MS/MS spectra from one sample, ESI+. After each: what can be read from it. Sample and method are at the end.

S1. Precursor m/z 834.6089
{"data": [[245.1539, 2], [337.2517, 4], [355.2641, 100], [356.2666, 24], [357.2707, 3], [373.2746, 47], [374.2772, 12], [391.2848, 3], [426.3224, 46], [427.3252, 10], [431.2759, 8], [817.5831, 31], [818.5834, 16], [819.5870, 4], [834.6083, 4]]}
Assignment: Composition C48H84NO10+; not identified further. Observed at 6.3 min.
Annotated peaks: 337.2517: C24H33O+; 355.2641: C24H35O2+; 373.2746: C24H37O3+; 426.3224: C24H44NO5+; 817.5831: C48H81O10+ (loss of NH3); 818.5834: C47H80NO10+ (loss of CH4); 834.6083: C48H84NO10+ (precursor)

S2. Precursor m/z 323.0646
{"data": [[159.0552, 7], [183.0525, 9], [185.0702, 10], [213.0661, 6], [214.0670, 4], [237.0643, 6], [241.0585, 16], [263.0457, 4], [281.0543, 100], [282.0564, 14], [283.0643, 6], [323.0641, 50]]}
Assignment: Ion C15H12N2NaO5+, likely [M+Na]+ of C15H12N2O5; structure open. Observed at 5.2 min.
Annotated peaks: 159.0552: C9H7N2O+; 183.0525: C9H8N2NaO+; 185.0702: C11H9N2O+; 213.0661: C12H9N2O2+; 323.0641: C15H12N2NaO5+ (precursor)

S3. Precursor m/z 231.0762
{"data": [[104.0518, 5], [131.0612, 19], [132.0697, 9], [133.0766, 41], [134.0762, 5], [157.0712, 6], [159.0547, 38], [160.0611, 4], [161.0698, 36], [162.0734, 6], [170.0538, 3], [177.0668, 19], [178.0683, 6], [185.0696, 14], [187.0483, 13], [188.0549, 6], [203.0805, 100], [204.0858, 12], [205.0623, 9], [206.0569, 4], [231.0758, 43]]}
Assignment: Composition C12H11N2O3+; not identified further. Observed at 4.5 min.
Annotated peaks: 131.0612: C8H7N2+; 133.0766: C8H9N2+ (loss of C4H2O3); 159.0547: C9H7N2O+ (loss of C3H4O2); 161.0698: C9H9N2O+ (loss of C3H2O2); 177.0668: C9H9N2O2+ (loss of C3H2O); 185.0696: C11H9N2O+ (loss of CH2O2); 187.0483: C10H7N2O2+ (loss of C2H4O); 203.0805: C11H11N2O2+ (loss of CO); 205.0623: C10H9N2O3+ (loss of C2H2); 231.0758: C12H11N2O3+ (precursor)

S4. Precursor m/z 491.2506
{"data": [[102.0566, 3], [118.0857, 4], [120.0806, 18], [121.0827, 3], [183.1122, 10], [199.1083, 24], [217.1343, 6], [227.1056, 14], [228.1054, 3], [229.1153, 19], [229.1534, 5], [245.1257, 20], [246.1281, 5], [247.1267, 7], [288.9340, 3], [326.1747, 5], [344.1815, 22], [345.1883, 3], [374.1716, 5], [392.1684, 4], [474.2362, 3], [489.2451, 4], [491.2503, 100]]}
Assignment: Ion C24H35N4O7+, likely [M+H]+ of C24H34N4O7; structure open. Observed at 4.0 min.
Possible structures for C24H34N4O7 [M+H]+ (probability): CC(C)C(NC(=O)C(CCC(=O)O)NC(=O)C1CCCN1C(=O)C(N)Cc1ccccc1)C(=O)O (in silico), p=0.23; none of these, p=0.77
Annotated peaks: 118.0857: C5H12NO2+; 120.0806: C8H10N+; 183.1122: C9H15N2O2+; 199.1083: C9H15N2O3+; 217.1343: C13H17N2O+; 227.1056: C15H15O2+; 229.1534: C11H21N2O3+; 247.1267: C10H19N2O5+; 326.1747: C20H24NO3+; 374.1716: C19H24N3O5+; 392.1684: C20H26NO7+ (loss of C4H9N3)

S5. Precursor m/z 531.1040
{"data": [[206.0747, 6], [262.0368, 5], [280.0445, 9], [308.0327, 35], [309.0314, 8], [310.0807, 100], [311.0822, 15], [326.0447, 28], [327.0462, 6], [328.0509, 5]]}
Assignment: Not annotated. Observed at 4.9 min.

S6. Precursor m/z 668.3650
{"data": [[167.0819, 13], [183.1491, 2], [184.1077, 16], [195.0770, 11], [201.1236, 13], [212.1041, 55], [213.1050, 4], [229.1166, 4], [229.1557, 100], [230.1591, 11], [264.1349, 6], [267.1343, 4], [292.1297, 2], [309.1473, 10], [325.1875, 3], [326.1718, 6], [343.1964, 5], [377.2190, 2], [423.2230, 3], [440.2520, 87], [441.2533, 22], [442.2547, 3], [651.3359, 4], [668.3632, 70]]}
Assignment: Ion C30H50N7O10+, likely [M+H]+ of C30H49N7O10; structure open. Likely class: Peptidomimetics. Observed at 4.1 min.
Annotated peaks: 167.0819: C8H11N2O2+; 184.1077: C8H14N3O2+; 195.0770: C9H11N2O3+; 201.1236: C9H17N2O3+; 651.3359: C30H47N6O10+ (loss of NH3); 668.3632: C30H50N7O10+ (precursor)

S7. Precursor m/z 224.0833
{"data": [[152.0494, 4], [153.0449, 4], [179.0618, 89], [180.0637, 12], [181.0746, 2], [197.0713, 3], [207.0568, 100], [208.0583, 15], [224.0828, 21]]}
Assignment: Putatively phenazine-1-carboxamide (C13H9N3O, [M+H]+): NC(=O)c1cccc2nc3ccccc3nc12. Observed at 4.9 min.
Annotated peaks: 152.0494: C11H6N+ (loss of C2H4N2O); 179.0618: C12H7N2+ (loss of CH3NO); 197.0713: C12H9N2O+ (loss of HCN); 207.0568: C13H7N2O+ (loss of NH3); 224.0828: C13H10N3O+ (precursor)

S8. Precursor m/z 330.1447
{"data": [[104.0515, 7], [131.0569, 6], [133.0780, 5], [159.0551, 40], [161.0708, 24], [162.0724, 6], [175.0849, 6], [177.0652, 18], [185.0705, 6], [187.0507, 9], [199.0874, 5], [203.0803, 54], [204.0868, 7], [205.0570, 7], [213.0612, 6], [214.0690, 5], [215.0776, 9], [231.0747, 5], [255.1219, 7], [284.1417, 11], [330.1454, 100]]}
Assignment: Ion C17H20N3O4+, likely [M+H]+ of C17H19N3O4; structure open. Observed at 4.8 min.
Annotated peaks: 159.0551: C9H7N2O+; 161.0708: C9H9N2O+; 175.0849: C10H11N2O+; 177.0652: C9H9N2O2+; 185.0705: C11H9N2O+; 187.0507: C10H7N2O2+; 199.0874: C12H11N2O+; 203.0803: C11H11N2O2+; 231.0747: C12H11N2O3+ (loss of C5H9NO); 330.1454: C17H20N3O4+ (precursor)

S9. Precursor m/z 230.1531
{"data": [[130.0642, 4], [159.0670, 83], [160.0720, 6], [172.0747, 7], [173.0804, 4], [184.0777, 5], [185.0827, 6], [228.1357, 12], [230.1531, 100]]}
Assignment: Ion C15H20NO+, likely [M+H]+ of C15H19NO; structure open. Likely class: Quinolines and derivatives. Observed at 5.6 min.
Possible structures for C15H19NO [M+H]+ (probability): 2-hexyl-1H-quinolin-4-one, CCCCCCc1cc(=O)c2ccccc2[nH]1 (in silico), p=0.19; 2-(2,3-dimethylbutyl)quinoline-4-one, CC(C)C(C)Cc1cc(=O)c2ccccc2[nH]1, p=0.07; none of these, p=0.74
Annotated peaks: 130.0642: C9H8N+; 172.0747: C11H10NO+ (loss of C4H10); 230.1531: C15H20NO+ (precursor)

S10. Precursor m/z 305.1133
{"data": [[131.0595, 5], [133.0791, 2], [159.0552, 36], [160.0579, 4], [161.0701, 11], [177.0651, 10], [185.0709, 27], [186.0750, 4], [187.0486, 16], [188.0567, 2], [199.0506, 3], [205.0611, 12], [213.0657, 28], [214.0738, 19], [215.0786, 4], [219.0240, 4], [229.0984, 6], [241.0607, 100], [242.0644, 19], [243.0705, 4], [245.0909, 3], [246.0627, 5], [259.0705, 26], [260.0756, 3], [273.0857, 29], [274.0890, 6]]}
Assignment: Ion C15H17N2O5+, likely [M+H]+ of C15H16N2O5; structure open. Observed at 5.0 min.
Annotated peaks: 131.0595: C8H7N2+; 159.0552: C9H7N2O+; 161.0701: C9H9N2O+; 177.0651: C9H9N2O2+; 185.0709: C11H9N2O+; 187.0486: C10H7N2O2+; 205.0611: C10H9N2O3+; 213.0657: C12H9N2O2+ (loss of C3H8O3); 229.0984: C13H13N2O2+ (loss of C2H4O3); 241.0607: C13H9N2O3+ (loss of C2H8O2); 259.0705: C13H11N2O4+ (loss of C2H6O); 273.0857: C14H13N2O4+ (loss of CH4O)

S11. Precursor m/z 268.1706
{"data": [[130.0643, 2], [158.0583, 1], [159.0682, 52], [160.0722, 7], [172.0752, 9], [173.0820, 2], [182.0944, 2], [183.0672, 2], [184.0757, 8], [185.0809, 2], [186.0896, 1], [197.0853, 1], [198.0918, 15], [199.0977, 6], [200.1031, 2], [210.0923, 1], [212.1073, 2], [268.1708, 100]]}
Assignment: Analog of 2-(hept-2-en-1-yl)quinolin-4(1H)-one (CCCCC=CCc1cc(=O)c2ccccc2[nH]1); mass difference +26.0157, +C2H2. Likely C18H21NO, observed as [M+H]+. Reads as C2H2 more (two carbons and a double bond). Treat the relationship as a lead only. Observed at 6.2 min.
Annotated peaks: 130.0643: C9H8N+; 158.0583: C10H8NO+; 172.0752: C11H10NO+ (loss of C7H12); 184.0757: C12H10NO+ (loss of C6H12); 186.0896: C12H12NO+ (loss of C6H10); 198.0918: C13H12NO+ (loss of C5H10); 210.0923: C14H12NO+ (loss of C4H10); 212.1073: C14H14NO+ (loss of C4H8); 268.1708: C18H22NO+ (precursor)

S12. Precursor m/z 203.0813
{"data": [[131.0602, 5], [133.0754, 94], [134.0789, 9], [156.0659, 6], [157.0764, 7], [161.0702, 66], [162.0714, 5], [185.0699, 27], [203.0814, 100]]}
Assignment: Composition C11H11N2O2+; not identified further. Observed at 4.4 min.
Annotated peaks: 131.0602: C8H7N2+ (loss of C3H4O2); 133.0754: C8H9N2+ (loss of C3H2O2); 157.0764: C10H9N2+ (loss of CH2O2); 161.0702: C9H9N2O+ (loss of C2H2O); 185.0699: C11H9N2O+ (loss of H2O); 203.0814: C11H11N2O2+ (precursor)

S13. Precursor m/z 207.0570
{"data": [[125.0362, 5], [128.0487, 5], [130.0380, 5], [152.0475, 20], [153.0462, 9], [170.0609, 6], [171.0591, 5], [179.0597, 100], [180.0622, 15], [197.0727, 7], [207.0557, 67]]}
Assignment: Composition C13H7N2O+; not identified further. Observed at 5.5 min.
Annotated peaks: 152.0475: C11H6N+ (loss of C2HNO); 179.0597: C12H7N2+ (loss of CO); 207.0557: C13H7N2O+ (precursor)

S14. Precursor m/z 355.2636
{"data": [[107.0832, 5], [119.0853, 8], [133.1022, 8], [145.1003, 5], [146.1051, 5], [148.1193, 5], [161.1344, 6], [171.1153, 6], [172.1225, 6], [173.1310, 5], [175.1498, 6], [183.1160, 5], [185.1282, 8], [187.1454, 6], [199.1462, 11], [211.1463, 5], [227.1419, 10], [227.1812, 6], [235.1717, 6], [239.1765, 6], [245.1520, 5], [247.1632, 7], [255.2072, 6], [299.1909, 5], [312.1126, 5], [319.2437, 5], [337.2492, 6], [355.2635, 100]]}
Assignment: Composition C24H35O2+; not identified further. Observed at 6.3 min.
Annotated peaks: 119.0853: C9H11+; 133.1022: C10H13+; 145.1003: C11H13+; 171.1153: C13H15+; 173.1310: C13H17+; 183.1160: C14H15+; 199.1462: C15H19+; 211.1463: C16H19+; 227.1419: C16H19O+; 227.1812: C17H23+; 239.1765: C18H23+; 245.1520: C16H21O2+; 319.2437: C24H31+ (loss of 2 H2O); 337.2492: C24H33O+ (loss of H2O); 355.2635: C24H35O2+ (precursor)

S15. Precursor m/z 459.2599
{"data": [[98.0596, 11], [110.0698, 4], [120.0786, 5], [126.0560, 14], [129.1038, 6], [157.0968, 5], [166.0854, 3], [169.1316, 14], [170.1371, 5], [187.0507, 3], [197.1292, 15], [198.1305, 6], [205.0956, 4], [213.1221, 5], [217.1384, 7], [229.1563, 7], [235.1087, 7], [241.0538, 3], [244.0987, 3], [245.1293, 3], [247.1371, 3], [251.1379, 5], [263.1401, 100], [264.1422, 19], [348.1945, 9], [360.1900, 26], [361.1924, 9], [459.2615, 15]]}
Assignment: Ion C24H35N4O5+, likely [M+H]+ of C24H34N4O5; structure open. Observed at 4.0 min.
Possible structures for C24H34N4O5 [M+H]+ (probability): CC(C)C(N)C(=O)N1CCCC1C(=O)N1CCCC1C(=O)NC(Cc1ccccc1)C(=O)O (in silico), p=0.23; none of these, p=0.77
Annotated peaks: 98.0596: C5H8NO+; 110.0698: C5H8N3+; 126.0560: C6H8NO2+; 157.0968: C7H13N2O2+; 169.1316: C9H17N2O+; 197.1292: C10H17N2O2+; 205.0956: C11H13N2O2+; 213.1221: C10H17N2O3+; 251.1379: C13H19N2O3+; 360.1900: C19H26N3O4+ (loss of C5H9NO); 459.2615: C24H35N4O5+ (precursor)

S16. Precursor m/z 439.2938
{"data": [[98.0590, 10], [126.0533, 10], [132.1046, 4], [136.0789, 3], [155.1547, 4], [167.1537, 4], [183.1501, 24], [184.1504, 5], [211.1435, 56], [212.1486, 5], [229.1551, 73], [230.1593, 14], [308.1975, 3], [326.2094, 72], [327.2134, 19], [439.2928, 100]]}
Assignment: Ion C22H39N4O5+, likely [M+H]+ of C22H38N4O5; structure open. Observed at 4.0 min.
Possible structures for C22H38N4O5 [M+H]+ (probability): CC(C)CC(N)C(=O)N1CCCC1C(=O)N1CCCC1C(=O)NC(CC(C)C)C(=O)O, p=0.09; CCC(C)C(N)C(=O)N1CCCC1C(=O)N1CCCC1C(=O)NC(CC(C)C)C(=O)O (in silico), p=0.07; CCC(C)C(NC(=O)C1CCCN1C(=O)C1CCCN1C(=O)C(N)CC(C)C)C(=O)O (in silico), p=0.04; CCC(C)C(N)C(=O)N1CCCC1C(=O)N1CCCC1C(=O)NC(C(=O)O)C(C)CC (in silico), p=0.04; none of these, p=0.76
Annotated peaks: 98.0590: C5H8NO+; 155.1547: C9H19N2+; 167.1537: C10H19N2+; 183.1501: C10H19N2O+; 211.1435: C11H19N2O2+; 229.1551: C11H21N2O3+; 439.2928: C22H39N4O5+ (precursor)

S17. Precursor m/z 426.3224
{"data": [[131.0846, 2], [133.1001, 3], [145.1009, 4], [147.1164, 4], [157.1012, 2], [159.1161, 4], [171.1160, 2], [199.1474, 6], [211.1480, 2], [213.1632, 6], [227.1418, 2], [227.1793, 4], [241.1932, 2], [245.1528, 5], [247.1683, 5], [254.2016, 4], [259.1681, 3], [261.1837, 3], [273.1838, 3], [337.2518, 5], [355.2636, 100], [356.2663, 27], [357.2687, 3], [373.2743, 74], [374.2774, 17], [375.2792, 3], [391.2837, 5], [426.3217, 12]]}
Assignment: C24H40O5, seen as [M+NH4]+. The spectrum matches cholic acid, CC(CCC(=O)O)C1CCC2C3C(O)CC4CC(O)CCC4(C)C3CC(O)C12C (MSI level 2). Observed at 6.3 min.
Annotated peaks: 131.0846: C10H11+; 133.1001: C10H13+; 145.1009: C11H13+; 147.1164: C11H15+; 157.1012: C12H13+; 159.1161: C12H15+; 171.1160: C13H15+; 199.1474: C15H19+; 213.1632: C16H21+; 227.1418: C16H19O+; 227.1793: C17H23+; 337.2518: C24H33O+ (loss of H11NO4); 355.2636: C24H35O2+ (loss of H9NO3); 373.2743: C24H37O3+ (loss of 2 H2O + NH3); 391.2837: C24H39O4+ (loss of H2O + NH3); 426.3217: C24H44NO5+ (precursor)

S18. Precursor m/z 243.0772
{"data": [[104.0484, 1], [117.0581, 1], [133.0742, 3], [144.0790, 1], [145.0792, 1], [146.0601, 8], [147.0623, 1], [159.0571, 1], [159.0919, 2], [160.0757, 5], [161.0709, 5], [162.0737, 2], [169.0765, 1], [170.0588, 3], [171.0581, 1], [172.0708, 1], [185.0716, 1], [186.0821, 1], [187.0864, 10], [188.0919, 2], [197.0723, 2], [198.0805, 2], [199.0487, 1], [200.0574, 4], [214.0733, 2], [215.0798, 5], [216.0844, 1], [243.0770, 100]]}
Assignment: Composition C13H11N2O3+; not identified further. Observed at 5.3 min.
Annotated peaks: 104.0484: C7H6N+; 144.0790: C10H10N+ (loss of C3HNO3); 146.0601: C9H8NO+ (loss of C4H3NO2); 159.0919: C10H11N2+ (loss of C3O3); 160.0757: C10H10NO+ (loss of C3HNO2); 161.0709: C9H9N2O+ (loss of C4H2O2); 169.0765: C11H9N2+ (loss of C2H2O3); 170.0588: C11H8NO+ (loss of C2H3NO2); 185.0716: C11H9N2O+ (loss of C2H2O2); 187.0864: C11H11N2O+ (loss of C2O2); 197.0723: C12H9N2O+ (loss of CH2O2); 199.0487: C11H7N2O2+ (loss of C2H4O); 215.0798: C12H11N2O2+ (loss of CO); 243.0770: C13H11N2O3+ (precursor)

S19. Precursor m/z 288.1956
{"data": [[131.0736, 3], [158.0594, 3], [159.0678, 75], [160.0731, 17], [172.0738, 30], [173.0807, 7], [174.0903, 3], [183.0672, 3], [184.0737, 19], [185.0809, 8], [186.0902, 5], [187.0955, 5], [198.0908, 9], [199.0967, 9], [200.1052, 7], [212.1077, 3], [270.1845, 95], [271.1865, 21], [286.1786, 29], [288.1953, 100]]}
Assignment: Composition C18H26NO2+; not identified further. Likely class: Quinolines and derivatives. Observed at 6.0 min.
Annotated peaks: 172.0738: C11H10NO+; 186.0902: C12H12NO+; 200.1052: C13H14NO+ (loss of C5H12O); 270.1845: C18H24NO+ (loss of H2O); 288.1953: C18H26NO2+ (precursor)

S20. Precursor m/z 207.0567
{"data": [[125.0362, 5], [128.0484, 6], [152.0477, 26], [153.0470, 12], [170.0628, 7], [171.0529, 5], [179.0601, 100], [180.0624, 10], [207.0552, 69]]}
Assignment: Composition C13H7N2O+; not identified further. Observed at 4.9 min.
Annotated peaks: 152.0477: C11H6N+ (loss of C2HNO); 179.0601: C12H7N2+ (loss of CO); 207.0552: C13H7N2O+ (precursor)

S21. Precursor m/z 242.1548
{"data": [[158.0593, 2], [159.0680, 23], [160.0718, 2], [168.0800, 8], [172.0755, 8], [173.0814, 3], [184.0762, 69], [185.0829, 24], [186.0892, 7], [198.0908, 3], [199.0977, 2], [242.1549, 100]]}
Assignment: Formula C16H19NO, ion [M+H]+. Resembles 2-(hept-2-en-1-yl)quinolin-4(1H)-one (c1(CC=CCCCC)cc(=O)c2ccccc2[nH]1) but not peak for peak; possibly an isomer. Observed at 6.2 min.
Annotated peaks: 158.0593: C10H8NO+ (loss of C6H12); 172.0755: C11H10NO+ (loss of C5H10); 184.0762: C12H10NO+ (loss of C4H10); 186.0892: C12H12NO+ (loss of C4H8); 198.0908: C13H12NO+ (loss of C3H8); 242.1549: C16H20NO+ (precursor)

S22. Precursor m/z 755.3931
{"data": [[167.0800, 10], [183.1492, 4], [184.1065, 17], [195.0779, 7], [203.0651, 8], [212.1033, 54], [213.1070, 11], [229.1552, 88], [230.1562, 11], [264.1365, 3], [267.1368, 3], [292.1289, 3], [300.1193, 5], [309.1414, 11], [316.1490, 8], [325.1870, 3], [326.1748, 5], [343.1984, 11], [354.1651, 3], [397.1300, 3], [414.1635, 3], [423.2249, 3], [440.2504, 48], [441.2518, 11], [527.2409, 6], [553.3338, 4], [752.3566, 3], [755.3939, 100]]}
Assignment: Ion C33H55N8O12+, likely [M+H]+ of C33H54N8O12; structure open. Observed at 4.1 min.
Annotated peaks: 183.1492: C10H19N2O+; 184.1065: C8H14N3O2+; 212.1033: C9H14N3O3+; 229.1552: C11H21N2O3+; 755.3939: C33H55N8O12+ (precursor)

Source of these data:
Species named by the depositors: Mus musculus
MS platform: maXis 4G
Study design: A small example dataset for GNPS molecular networking combining metabolite extracts from diseased human lung tissue and from microbial isolates. It focuses on visualizing quinolone metabolites. No controlled intervention is designed.
Material: microbial isolate extract
Project: Subset of metabolome from diseased human lung for protocol example
